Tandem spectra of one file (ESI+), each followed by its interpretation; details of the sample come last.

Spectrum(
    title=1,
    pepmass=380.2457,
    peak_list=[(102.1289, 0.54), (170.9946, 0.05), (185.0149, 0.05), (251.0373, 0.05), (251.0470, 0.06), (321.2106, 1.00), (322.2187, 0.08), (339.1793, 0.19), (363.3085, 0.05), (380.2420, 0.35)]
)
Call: Not annotated. Eluted at 2.5 min.

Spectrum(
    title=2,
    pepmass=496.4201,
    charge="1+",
    peak_list=[(89.0607, 0.08), (133.0857, 0.15), (177.1116, 0.09), (184.0724, 0.04), (283.1754, 0.69, "C12H27O7+"), (479.3930, 0.23, "C26H55O7+ loss of NH3"), (496.4189, 1.00, "C26H58NO7+ precursor")]
)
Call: Likely formula C26H54O7 ([M+NH4]+, ion C26H58NO7+). Class: Organooxygen compounds. Confidence 0.99. Eluted at 2.5 min.
Chance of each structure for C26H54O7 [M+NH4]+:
  3,6,9,12,15,18-Hexaoxadotriacontan-1-ol, CCCCCCCCCCCCCCOCCOCCOCCOCCOCCOCCO: 0.30
  CCCCCCCCCCCCC(C)OCCOCCOCCOCCOCCOCCO (in silico): 0.07
  something else: 0.63

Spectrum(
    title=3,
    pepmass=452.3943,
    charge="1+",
    peak_list=[(89.0610, 0.12), (133.0860, 0.21), (177.1118, 0.07), (239.1493, 0.94, "C10H23O6+"), (435.3687, 0.55, "C24H51O6+ loss of NH3"), (452.3942, 1.00, "C24H54NO6+ precursor")]
)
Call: Likely formula C24H50O6 ([M+NH4]+, ion C24H54NO6+). Class: Organooxygen compounds. Confidence 0.98. Eluted at 2.6 min.
Chance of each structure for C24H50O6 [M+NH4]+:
  CCCCCCCCCCCCCCOCCOCCOCCOCCOCCO: 0.43
  CCCCCCCCCCCCC(C)OCCOCCOCCOCCOCCO (in silico): 0.05
  something else: 0.52

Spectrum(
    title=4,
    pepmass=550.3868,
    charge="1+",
    peak_list=[(104.1082, 0.03), (119.0861, 0.04, "C9H11+"), (120.0896, 0.02), (184.0731, 0.13, "C5H15NO4P+"), (264.1326, 0.01), (398.2058, 0.01), (532.2845, 0.02), (532.3744, 0.07, "C28H55NO6P+ loss of H2O"), (533.2774, 0.32), (550.3859, 1.00, "C28H57NO7P+ precursor")]
)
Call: [M+H]+ of LPC 20:1, C28H56NO7P (rule-based lipid annotation). Eluted at 2.7 min.

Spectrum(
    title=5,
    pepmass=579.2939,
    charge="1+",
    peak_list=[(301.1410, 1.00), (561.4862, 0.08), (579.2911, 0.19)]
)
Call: Ion formula C32H44NaO8+; adduct and structure open. Confidence 0.96. Eluted at 2.8 min.

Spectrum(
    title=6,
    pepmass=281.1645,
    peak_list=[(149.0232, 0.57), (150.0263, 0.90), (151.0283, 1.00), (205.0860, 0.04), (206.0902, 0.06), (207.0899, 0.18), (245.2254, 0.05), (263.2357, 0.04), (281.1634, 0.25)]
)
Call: No annotation. Eluted at 2.9 min.

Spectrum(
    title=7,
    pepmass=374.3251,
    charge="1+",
    peak_list=[(121.1007, 0.07, "C9H13+"), (135.1171, 0.08, "C10H15+"), (247.2422, 0.26, "C18H31+ loss of C3H13NO4"), (265.2522, 0.66, "C18H33O+ loss of C3H11NO3"), (283.2628, 0.09, "C18H35O2+ loss of C3H9NO2"), (339.2894, 0.85, "C21H39O3+ loss of H2O + NH3"), (357.2996, 1.00, "C21H41O4+ loss of NH3"), (374.3261, 0.36, "C21H44NO4+ precursor")]
)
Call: Lipid MG 18:1 (C21H40O4, [M+NH4]+); chains and positions are not fixed. Confidence 0.91. Eluted at 2.9 min.

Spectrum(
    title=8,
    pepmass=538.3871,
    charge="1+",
    peak_list=[(104.1057, 0.03), (184.0731, 0.13, "C5H15NO4P+"), (223.1655, 0.01), (467.4041, 0.01), (478.2559, 0.01), (485.3902, 0.02), (503.4104, 0.04), (520.3750, 0.06, "C27H55NO6P+ loss of H2O"), (521.4211, 0.12), (538.3855, 1.00, "C27H57NO7P+ precursor")]
)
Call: Level 3: LPC 19:0 | C27H56NO7P | [M+H]+. Eluted at 3.0 min.

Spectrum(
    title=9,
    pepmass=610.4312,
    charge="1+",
    peak_list=[(151.0753, 0.27, "C9H11O2+"), (417.3722, 0.74, "C28H49O2+ loss of C6H11NO6"), (441.3734, 0.04, "C30H49O2+ loss of C4H11NO6"), (482.3758, 0.10, "C32H50O3+•"), (557.3796, 0.22, "C34H53O6+ loss of 2 H2O + NH3"), (593.4039, 0.05, "C34H57O8+ loss of NH3"), (610.4297, 1.00, "C34H60NO8+ precursor")]
)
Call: Likely formula C34H56O8 ([M+NH4]+, ion C34H60NO8+). Class: Prenol lipids. Confidence 1.00. Eluted at 3.0 min.
Chance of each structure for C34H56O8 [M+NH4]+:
  Cc1c(OC2OC(C(=O)O)C(O)C(O)C2O)cc2c(c1C)OC(C)(CCCC(C)CCCC(C)CCCC(C)C)CC2 (in silico): 0.19
  something else: 0.81

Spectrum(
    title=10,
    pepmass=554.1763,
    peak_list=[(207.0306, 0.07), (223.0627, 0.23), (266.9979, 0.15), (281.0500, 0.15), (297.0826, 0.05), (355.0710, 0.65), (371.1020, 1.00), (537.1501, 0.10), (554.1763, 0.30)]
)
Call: Not annotated. Eluted at 3.0 min.

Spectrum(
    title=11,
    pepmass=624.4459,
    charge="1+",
    peak_list=[(165.0903, 0.33, "C10H13O2+"), (431.3872, 1.00, "C29H51O2+ loss of C6H11NO6"), (607.4149, 0.17), (624.4444, 0.67, "C35H62NO8+ precursor")]
)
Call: Likely formula C35H58O8 ([M+NH4]+, ion C35H62NO8+). Class: Prenol lipids. Confidence 1.00. Eluted at 3.2 min.
Chance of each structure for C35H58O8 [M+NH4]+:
  Cc1c(C)c2c(c(C)c1OC1OC(C(=O)O)C(O)C(O)C1O)CCC(C)(CCCC(C)CCCC(C)CCCC(C)C)O2 (in silico): 0.23
  something else: 0.77

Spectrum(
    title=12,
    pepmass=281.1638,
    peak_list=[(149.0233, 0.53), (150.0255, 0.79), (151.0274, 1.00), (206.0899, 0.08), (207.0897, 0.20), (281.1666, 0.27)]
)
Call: Not annotated. Eluted at 3.2 min.

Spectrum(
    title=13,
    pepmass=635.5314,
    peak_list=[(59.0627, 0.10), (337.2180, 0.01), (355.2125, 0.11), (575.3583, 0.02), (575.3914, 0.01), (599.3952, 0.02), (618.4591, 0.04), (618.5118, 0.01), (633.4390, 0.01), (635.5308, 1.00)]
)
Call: Unknown. Eluted at 3.4 min.

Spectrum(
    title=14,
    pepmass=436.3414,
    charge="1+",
    peak_list=[(149.0230, 0.39, "C8H5O3+"), (167.0344, 0.07, "C8H7O4+"), (261.1489, 0.03), (279.1580, 0.07, "C16H23O4+ loss of C10H23N"), (377.1263, 0.04), (391.2845, 0.55, "C24H39O4+ loss of C2H7N"), (418.3682, 0.03), (419.3882, 0.02), (436.3413, 1.00, "C26H46NO4+ precursor")]
)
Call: Likely formula C26H42O4 ([M+NH4]+, ion C26H46NO4+). Class: Benzene and substituted derivatives. Confidence 0.93. Eluted at 3.4 min.

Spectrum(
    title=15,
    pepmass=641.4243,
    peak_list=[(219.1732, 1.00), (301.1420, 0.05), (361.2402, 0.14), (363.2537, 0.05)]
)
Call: Unknown. Eluted at 3.5 min.

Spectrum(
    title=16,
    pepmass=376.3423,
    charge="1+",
    peak_list=[(267.2679, 0.21, "C18H35O+ loss of C3H11NO3"), (285.2749, 0.06), (341.3052, 1.00, "C21H41O3+ loss of H2O + NH3"), (359.3132, 0.67, "C21H43O4+ loss of NH3"), (376.3406, 0.17, "C21H46NO4+ precursor")]
)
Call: Likely formula C21H42O4 ([M+NH4]+, ion C21H46NO4+). Class: Glycerolipids. Confidence 1.00. Eluted at 3.7 min.

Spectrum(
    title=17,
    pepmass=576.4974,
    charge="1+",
    peak_list=[(279.2302, 0.36, "C18H31O2+"), (523.4464, 0.08), (541.4605, 0.13, "C36H61O3+ loss of H2O + NH3"), (559.4683, 1.00, "C36H63O4+ loss of NH3"), (576.4944, 0.84, "C36H66NO4+ precursor")]
)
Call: Likely formula C36H62O4 ([M+NH4]+, ion C36H66NO4+). Class: Fatty Acyls. Confidence 0.98. Eluted at 3.9 min.

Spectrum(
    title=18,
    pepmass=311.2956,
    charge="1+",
    peak_list=[(57.0722, 0.05), (71.0877, 0.03), (81.0704, 0.02, "C6H9+"), (95.0854, 0.04, "C7H11+"), (109.1007, 0.04, "C8H13+"), (221.1153, 0.05), (239.2364, 0.20, "C16H31O+ loss of C4H8O"), (293.2136, 0.03), (294.2025, 0.06), (311.2951, 1.00, "C20H39O2+ precursor")]
)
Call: Ion formula C20H39O2+; adduct and structure open. Class: Fatty Acyls. Confidence 0.94. Eluted at 4.0 min.
Chance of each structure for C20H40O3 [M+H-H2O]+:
  3-hydroxybutyl hexadecanoate, CCCCCCCCCCCCCCCC(=O)OCCC(C)O: 0.08
  2-hydroxybutyl hexadecanoate, CCCCCCCCCCCCCCCC(=O)OCC(O)CC: 0.06
  something else: 0.86

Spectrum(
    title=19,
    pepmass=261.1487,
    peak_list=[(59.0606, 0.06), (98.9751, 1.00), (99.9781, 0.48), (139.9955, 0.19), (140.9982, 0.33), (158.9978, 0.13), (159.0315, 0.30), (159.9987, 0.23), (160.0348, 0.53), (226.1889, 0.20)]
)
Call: Unassigned. Eluted at 4.0 min.

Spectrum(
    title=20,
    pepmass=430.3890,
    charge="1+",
    peak_list=[(98.0978, 0.01), (156.1378, 0.03, "C9H18NO+"), (174.1484, 0.10, "C9H20NO2+"), (297.2783, 0.13, "C19H37O2+ loss of C6H15NO2"), (412.3784, 0.01, "C25H50NO3+ loss of H2O"), (413.3621, 0.01, "C25H49O4+ loss of NH3"), (430.3887, 1.00, "C25H52NO4+ precursor")]
)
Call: Likely formula C25H51NO4 ([M+H]+, ion C25H52NO4+). Class: Fatty Acyls. Confidence 0.98. Eluted at 4.1 min.
Chance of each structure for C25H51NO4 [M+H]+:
  CCCCCCCCCCCCCCCC(=O)OC(C)CN(CC(C)O)CC(C)O (in silico): 0.17
  something else: 0.83

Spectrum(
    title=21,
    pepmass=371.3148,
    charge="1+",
    peak_list=[(57.0726, 0.04), (71.0867, 0.06), (101.0599, 0.16, "C5H9O2+"), (111.0431, 0.27, "C6H7O2+"), (129.0541, 0.85, "C6H9O3+"), (147.0648, 0.28, "C6H11O4+"), (241.1789, 0.27, "C14H25O3+ (*C(=O)CCCCC(=O)OCC(CC)CCCC)"), (259.1885, 0.32, "C14H27O4+ (*OC(=O)CCCCC(=O)OCC(CC)CCCC)"), (268.9757, 0.05), (371.3145, 1.00, "C22H43O4+ precursor")]
)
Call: Di(2-ethylhexyl) adipate, C22H42O4, [M+H]+, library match (level 2). SMILES CCCCC(CC)COC(=O)CCCCC(=O)OCC(CC)CCCC. Eluted at 4.2 min.

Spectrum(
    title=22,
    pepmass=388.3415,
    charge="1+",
    peak_list=[(101.0602, 0.07, "C5H9O2+"), (111.0439, 0.16, "C6H7O2+"), (129.0541, 0.52, "C6H9O3+"), (147.0642, 0.16, "C6H11O4+"), (241.1786, 0.15), (259.1894, 0.22, "C14H27O4+ loss of C8H19N"), (371.3146, 1.00, "C22H43O4+ loss of NH3"), (388.3423, 0.16, "C22H46NO4+ precursor")]
)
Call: Ion formula C22H46NO4+; adduct and structure open. Confidence 1.00. Eluted at 4.2 min.

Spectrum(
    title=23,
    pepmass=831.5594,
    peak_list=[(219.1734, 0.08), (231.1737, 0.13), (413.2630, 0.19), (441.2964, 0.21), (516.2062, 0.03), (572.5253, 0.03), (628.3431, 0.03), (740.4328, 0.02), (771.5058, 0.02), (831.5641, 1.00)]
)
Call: Unassigned. Eluted at 4.6 min.

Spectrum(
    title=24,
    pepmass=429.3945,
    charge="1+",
    peak_list=[(67.0563, 0.05), (109.1013, 0.62, "C8H13+"), (127.1118, 0.10, "C8H15O+"), (267.2678, 0.06, "C18H35O+ loss of C8H18O3"), (393.3738, 0.57, "C26H49O2+ loss of 2 H2O"), (411.3828, 1.00, "C26H51O3+ loss of H2O"), (429.3898, 0.30, "C26H53O4+ precursor")]
)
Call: Likely formula C26H52O4 ([M+H]+, ion C26H53O4+). Class: Fatty Acyls. Confidence 1.00. Eluted at 4.6 min.

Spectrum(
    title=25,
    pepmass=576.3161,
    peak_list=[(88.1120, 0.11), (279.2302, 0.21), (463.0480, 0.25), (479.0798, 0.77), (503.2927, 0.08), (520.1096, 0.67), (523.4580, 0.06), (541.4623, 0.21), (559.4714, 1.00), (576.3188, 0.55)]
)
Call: Not annotated. Eluted at 4.7 min.

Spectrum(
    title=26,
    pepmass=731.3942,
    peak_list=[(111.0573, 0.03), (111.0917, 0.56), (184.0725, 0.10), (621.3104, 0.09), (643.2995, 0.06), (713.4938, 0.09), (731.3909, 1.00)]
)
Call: No annotation. Eluted at 4.7 min.

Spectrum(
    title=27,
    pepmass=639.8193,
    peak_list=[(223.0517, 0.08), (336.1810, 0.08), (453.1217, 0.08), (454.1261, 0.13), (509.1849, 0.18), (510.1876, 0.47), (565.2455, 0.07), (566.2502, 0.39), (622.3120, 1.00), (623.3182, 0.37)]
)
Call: No annotation. Eluted at 4.8 min.

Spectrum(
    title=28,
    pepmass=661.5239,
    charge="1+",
    peak_list=[(184.0734, 0.50, "C5H15NO4P+"), (661.5273, 1.00, "C36H74N2O6P+ precursor")]
)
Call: Likely formula C36H73N2O6P ([M+H]+, ion C36H74N2O6P+). Confidence 0.99. Eluted at 4.8 min.

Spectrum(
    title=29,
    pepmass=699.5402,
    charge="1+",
    peak_list=[(184.0733, 0.33, "C5H15NO4P+"), (509.1863, 0.02), (601.5171, 0.02), (621.3123, 0.15), (639.3204, 0.02), (640.3320, 0.01), (699.5392, 1.00, "C39H76N2O6P+ precursor")]
)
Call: sphingomyelin; SM 34:3;O2; C39H75N2O6P; [M+H]+. Only the total of carbons and double bonds is known. Eluted at 4.8 min.

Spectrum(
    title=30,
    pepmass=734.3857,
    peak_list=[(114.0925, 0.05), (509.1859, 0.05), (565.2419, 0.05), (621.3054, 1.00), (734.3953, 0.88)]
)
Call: Not annotated. Eluted at 4.8 min.

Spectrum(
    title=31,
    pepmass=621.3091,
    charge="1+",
    peak_list=[(223.0516, 0.06, "C11H12O3P+"), (271.2054, 0.05, "C19H27O+"), (279.1146, 0.06), (335.1772, 0.07), (397.0595, 0.02, "C17H19O7P2+"), (433.1540, 0.02, "C19H31O7P2+ loss of C14H20"), (453.1227, 0.10, "C21H27O7P2+ loss of C12H24"), (509.1852, 0.34, "C25H35O7P2+ loss of C8H16"), (565.2477, 0.25, "C29H43O7P2+ loss of C4H8"), (621.3101, 1.00, "C33H51O7P2+ precursor")]
)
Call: Likely formula C33H50O7P2 ([M+H]+, ion C33H51O7P2+). Class: Benzene and substituted derivatives. Confidence 0.94. Eluted at 4.9 min.
Chance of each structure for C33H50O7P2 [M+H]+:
  CC(C)(C)c1ccc(OP2OCC3(CO2)COP(=O)(Oc2ccc(C(C)(C)C)cc2C(C)(C)C)OC3)c(C(C)(C)C)c1: 0.30
  CC(C)(C)c1ccc(OP2(=O)OCC3(CO2)COP(=O)(c2ccc(C(C)(C)C)cc2C(C)(C)C)OC3)c(C(C)(C)C)c1 (in silico): 0.04
  something else: 0.66

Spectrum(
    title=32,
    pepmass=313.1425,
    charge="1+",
    peak_list=[(91.0545, 0.91, "C7H7+"), (149.0241, 1.00, "C8H5O3+ loss of C11H16O"), (205.0852, 0.37, "C12H13O3+ loss of C7H8O"), (313.1402, 0.46, "C19H21O4+ precursor")]
)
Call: Ion formula C19H21O4+; adduct and structure open. Class: Benzene and substituted derivatives. Possibly formed in the source. Confidence 1.00. Eluted at 5.1 min.

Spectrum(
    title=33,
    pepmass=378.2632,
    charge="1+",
    peak_list=[(100.1121, 1.00, "C6H14N+"), (113.0234, 0.05, "C5H5O3+"), (256.9642, 0.07), (257.9686, 0.10), (311.0294, 0.06), (315.0173, 0.06), (361.2978, 0.06), (378.2615, 0.71, "C22H36NO4+ precursor")]
)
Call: Likely formula C22H35NO4 ([M+H]+, ion C22H36NO4+). Class: Benzene and substituted derivatives. Confidence 0.91. Eluted at 5.1 min.

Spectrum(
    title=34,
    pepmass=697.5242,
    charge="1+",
    peak_list=[(514.4592, 0.22), (638.4526, 0.42, "C34H66NNaO6P+ loss of C3H9N"), (697.5254, 1.00, "C37H75N2NaO6P+ precursor")]
)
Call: Lipid SM 32:1;O2 (C37H75N2O6P, [M+Na]+); chains and positions are not fixed. Confidence 0.96. Eluted at 5.2 min.

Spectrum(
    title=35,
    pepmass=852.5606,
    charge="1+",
    peak_list=[(575.5028, 1.00, "C37H67O4+"), (835.5292, 0.19, "C43H80O13P+ loss of NH3"), (852.5545, 0.30, "C43H83NO13P+ precursor")]
)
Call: Likely formula C43H79O13P ([M+NH4]+, ion C43H83NO13P+). Class: Glycerophospholipids. Confidence 0.97. Eluted at 5.3 min.

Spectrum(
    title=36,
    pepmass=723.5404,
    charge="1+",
    peak_list=[(540.4744, 0.19), (664.4663, 0.34, "C36H68NNaO6P+ loss of C3H9N"), (723.5386, 1.00, "C39H77N2NaO6P+ precursor")]
)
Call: Likely formula C39H77N2O6P ([M+Na]+, ion C39H77N2NaO6P+). Confidence 0.97. Eluted at 5.3 min.

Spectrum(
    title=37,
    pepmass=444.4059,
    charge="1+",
    peak_list=[(121.0993, 0.05), (139.1134, 0.11), (185.1162, 0.96, "C10H17O3+"), (203.1266, 0.08, "C10H19O4+"), (297.2379, 0.10), (315.2529, 0.22, "C18H35O4+ loss of C8H19N"), (427.3756, 1.00, "C26H51O4+ loss of NH3"), (444.3997, 0.19, "C26H54NO4+ precursor")]
)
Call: Likely formula C26H50O4 ([M+NH4]+, ion C26H54NO4+). Class: Fatty Acyls. Confidence 1.00. Eluted at 5.6 min.
Chance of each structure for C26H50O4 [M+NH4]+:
  Dioctyl sebacate, CCCCCCCCOC(=O)CCCCCCCCC(=O)OCCCCCCCC: 0.30
  bis (2ethylhexyl) sebacate, CCCCC(CC)COC(=O)CCCCCCCCC(=O)OCC(CC)CCCC: 0.09
  bis(6-methylheptyl) decanedioate, CC(C)CCCCCOC(=O)CCCCCCCCC(=O)OCCCCCC(C)C: 0.07
  something else: 0.54

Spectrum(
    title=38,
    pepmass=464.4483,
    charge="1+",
    peak_list=[(74.0976, 0.23), (141.1646, 0.07, "C10H21+"), (149.0212, 0.10), (264.2696, 0.30, "C18H34N+"), (289.1773, 0.14), (429.3733, 1.00), (431.3777, 0.07), (447.3392, 0.69), (447.3854, 0.23), (464.4469, 0.49, "C30H58NO2+ precursor")]
)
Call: Level 4: C30H58NO2+. Eluted at 5.6 min.

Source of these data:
Method: positive mode QTOF
Run type: pooled QC
Study: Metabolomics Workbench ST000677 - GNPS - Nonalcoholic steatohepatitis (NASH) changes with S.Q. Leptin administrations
